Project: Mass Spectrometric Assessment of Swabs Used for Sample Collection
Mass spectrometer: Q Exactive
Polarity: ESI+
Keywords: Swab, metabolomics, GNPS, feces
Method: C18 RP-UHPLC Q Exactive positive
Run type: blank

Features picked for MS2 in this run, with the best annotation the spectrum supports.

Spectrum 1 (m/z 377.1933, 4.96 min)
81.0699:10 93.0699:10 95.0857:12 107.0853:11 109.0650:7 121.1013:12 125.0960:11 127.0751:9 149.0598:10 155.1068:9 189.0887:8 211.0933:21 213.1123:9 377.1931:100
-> Ion C19H30NaO6+, likely [M+Na]+ of C19H30O6; structure open. Confidence 0.94.
Assigned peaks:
81.0699: C6H9+
93.0699: C7H9+
95.0857: C7H11+
107.0853: C8H11+
109.0650: C7H9O+
121.1013: C9H13+
125.0960: C8H13O+
127.0751: C7H11O2+
149.0598: C9H9O2+
155.1068: C9H15O2+
189.0887: C10H14NaO2+ (loss of C9H16O4)
211.0933: C9H16NaO4+ (loss of C10H14O2)
213.1123: C11H17O4+ (loss of C8H13NaO2)
377.1931: C19H30NaO6+ (precursor)

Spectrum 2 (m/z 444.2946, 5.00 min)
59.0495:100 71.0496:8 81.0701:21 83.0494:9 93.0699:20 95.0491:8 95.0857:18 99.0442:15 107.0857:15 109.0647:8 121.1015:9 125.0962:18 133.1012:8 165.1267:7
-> Ion C23H42NO7+, likely [M+NH4]+ of C23H38O7; structure open. Confidence 0.94.
Assigned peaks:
59.0495: C3H7O+
71.0496: C4H7O+
81.0701: C6H9+
83.0494: C5H7O+
93.0699: C7H9+
95.0491: C6H7O+
95.0857: C7H11+
99.0442: C5H7O2+
107.0857: C8H11+
109.0647: C7H9O+
121.1015: C9H13+
125.0962: C8H13O+
133.1012: C10H13+
165.1267: C11H17O+

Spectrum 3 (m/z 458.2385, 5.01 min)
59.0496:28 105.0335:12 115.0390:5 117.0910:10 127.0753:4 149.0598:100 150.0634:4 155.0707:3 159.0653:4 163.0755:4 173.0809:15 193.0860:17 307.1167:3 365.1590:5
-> Ion C22H36NO9+, likely [M+NH4]+ of C22H32O9; structure open. Class: Benzene and substituted derivatives. Confidence 0.95.
Assigned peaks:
59.0496: C3H7O+
105.0335: C7H5O+
115.0390: C5H7O3+
117.0910: C6H13O2+
149.0598: C9H9O2+
173.0809: C8H13O4+
193.0860: C11H13O3+
365.1590: C19H25O7+ (loss of C3H11NO2)

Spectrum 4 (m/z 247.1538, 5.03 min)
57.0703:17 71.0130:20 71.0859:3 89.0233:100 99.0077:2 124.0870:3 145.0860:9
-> Ion C12H23O5+, likely [M+H]+ of C12H22O5; structure open. Class: Hydroxy acids and derivatives. Confidence 0.98.
Ranked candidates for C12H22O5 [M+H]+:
dibutyl (s)-malate, CCCCOC(=O)CC(O)C(=O)OCCCC: 58%
other: 42%
Assigned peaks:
57.0703: C4H9+ (loss of C8H14O5)
71.0130: C3H3O2+ (loss of C9H20O3)
89.0233: C3H5O3+ (loss of C9H18O2)
145.0860: C7H13O3+ (loss of C5H10O2)

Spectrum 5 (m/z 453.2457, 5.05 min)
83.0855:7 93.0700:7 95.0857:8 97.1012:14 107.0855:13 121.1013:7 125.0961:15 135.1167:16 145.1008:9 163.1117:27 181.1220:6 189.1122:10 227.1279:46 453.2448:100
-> Ion formula C22H38NaO8+; adduct and structure open. This ion alone may not settle the call. Confidence 0.95.
Assigned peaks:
83.0855: C6H11+
93.0700: C7H9+
95.0857: C7H11+
97.1012: C7H13+
107.0855: C8H11+
121.1013: C9H13+
125.0961: C8H13O+
135.1167: C10H15+
145.1008: C11H13+
163.1117: C11H15O+
181.1220: C11H17O2+
189.1122: C9H17O4+
227.1279: C12H19O4+
453.2448: C22H38NaO8+ (precursor)

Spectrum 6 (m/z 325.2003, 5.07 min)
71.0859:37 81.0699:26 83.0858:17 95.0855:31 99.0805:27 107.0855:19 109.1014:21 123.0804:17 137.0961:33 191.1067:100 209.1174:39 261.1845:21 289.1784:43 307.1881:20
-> Ion formula C18H29O5+; adduct and structure open. Confidence 0.97.
Assigned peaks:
71.0859: C5H11+
81.0699: C6H9+
83.0858: C6H11+
95.0855: C7H11+
99.0805: C6H11O+
107.0855: C8H11+
109.1014: C8H13+
123.0804: C8H11O+
137.0961: C9H13O+ (loss of C9H16O4)
191.1067: C12H15O2+ (loss of C6H14O3)
209.1174: C12H17O3+ (loss of C6H12O2)
261.1845: C17H25O2+ (loss of CH2O2 + H2O)
289.1784: C18H25O3+ (loss of 2 H2O)

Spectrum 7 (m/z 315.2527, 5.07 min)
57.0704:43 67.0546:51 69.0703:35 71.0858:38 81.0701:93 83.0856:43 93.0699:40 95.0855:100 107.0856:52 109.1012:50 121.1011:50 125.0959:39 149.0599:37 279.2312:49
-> Ion C18H35O4+, likely [M+H]+ of C18H34O4; structure open. Confidence 0.84.
Assigned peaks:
57.0704: C4H9+
67.0546: C5H7+
69.0703: C5H9+
71.0858: C5H11+
81.0701: C6H9+
83.0856: C6H11+
93.0699: C7H9+
95.0855: C7H11+
107.0856: C8H11+
109.1012: C8H13+
121.1011: C9H13+ (loss of C9H22O4)
125.0959: C8H13O+ (loss of C10H22O3)
279.2312: C18H31O2+ (loss of 2 H2O)

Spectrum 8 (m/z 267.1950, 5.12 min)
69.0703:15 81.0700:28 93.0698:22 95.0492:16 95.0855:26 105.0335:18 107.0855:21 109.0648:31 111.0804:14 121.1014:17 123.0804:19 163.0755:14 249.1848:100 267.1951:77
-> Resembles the [M+H-2H2O]+ spectrum of FA 18:2;O3 (m/z 293.2111); the precursor differs by -C2H2. Ion formula C16H27O3+. The link is tentative.
Assigned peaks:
69.0703: C5H9+ (loss of C11H18O3)
81.0700: C6H9+ (loss of C10H18O3)
93.0698: C7H9+ (loss of C9H18O3)
95.0492: C6H7O+ (loss of C10H20O2)
95.0855: C7H11+ (loss of C9H16O3)
107.0855: C8H11+ (loss of C8H16O3)
109.0648: C7H9O+ (loss of C9H18O2)
111.0804: C7H11O+ (loss of C9H16O2)
121.1014: C9H13+ (loss of C7H14O3)
123.0804: C8H11O+ (loss of C8H16O2)
249.1848: C16H25O2+ (loss of H2O)
267.1951: C16H27O3+ (precursor)

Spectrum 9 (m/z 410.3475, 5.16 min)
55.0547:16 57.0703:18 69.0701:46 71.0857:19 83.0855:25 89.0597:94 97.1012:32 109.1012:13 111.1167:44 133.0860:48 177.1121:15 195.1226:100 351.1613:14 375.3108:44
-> Ion C21H48NO6+, likely [M+NH4]+ of C21H44O6; structure open. Confidence 0.92.
Assigned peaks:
55.0547: C4H7+
57.0703: C4H9+
69.0701: C5H9+
71.0857: C5H11+
83.0855: C6H11+
97.1012: C7H13+
109.1012: C8H13+
111.1167: C8H15+
195.1226: C8H19O5+
375.3108: C21H43O5+ (loss of H2O + NH3)

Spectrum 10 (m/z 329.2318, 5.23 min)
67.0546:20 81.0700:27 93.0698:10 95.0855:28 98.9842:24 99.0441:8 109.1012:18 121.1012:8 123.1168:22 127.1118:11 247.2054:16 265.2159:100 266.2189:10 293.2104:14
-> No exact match. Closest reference: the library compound, O=C(O)CCCCCCCCCCC(=O)CCCCC(=O)O ([M+H]+ 315.2166), shifted by +14.0157 (+CH2). Ion C18H33O5+, neutral C18H32O5. Treat the relationship as a lead only.
Assigned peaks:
67.0546: C5H7+
81.0700: C6H9+
93.0698: C7H9+
95.0855: C7H11+
109.1012: C8H13+
121.1012: C9H13+
123.1168: C9H15+
247.2054: C17H27O+ (loss of CH6O4)
265.2159: C17H29O2+ (loss of CH2O2 + H2O)
293.2104: C18H29O3+ (loss of 2 H2O)

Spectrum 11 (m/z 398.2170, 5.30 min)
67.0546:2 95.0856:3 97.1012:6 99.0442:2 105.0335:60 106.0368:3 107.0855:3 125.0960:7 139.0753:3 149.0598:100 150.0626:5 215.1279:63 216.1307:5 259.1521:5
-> Ion C20H32NO7+, likely [M+NH4]+ of C20H28O7; structure open. Class: Benzene and substituted derivatives. Confidence 0.99.
Ranked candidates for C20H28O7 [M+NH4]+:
O=C(O)CCCCCCCC(=O)OCCOCCOC(=O)c1ccccc1 (in silico): 14%
other: 86%
Assigned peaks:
97.1012: C7H13+
105.0335: C7H5O+
125.0960: C8H13O+
149.0598: C9H9O2+
215.1279: C11H19O4+ (loss of C9H13NO3)

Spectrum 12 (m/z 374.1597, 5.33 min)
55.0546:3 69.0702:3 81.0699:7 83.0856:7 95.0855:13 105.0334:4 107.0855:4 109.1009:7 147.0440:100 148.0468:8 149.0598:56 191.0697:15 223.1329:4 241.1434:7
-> Ion C20H24NO6+, likely [M+NH4]+ of C20H20O6; structure open. Confidence 0.97.
Assigned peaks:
81.0699: C6H9+
83.0856: C6H11+
95.0855: C7H11+
109.1009: C8H13+
147.0440: C9H7O2+
149.0598: C9H9O2+
191.0697: C11H11O3+ (loss of C9H13NO3)
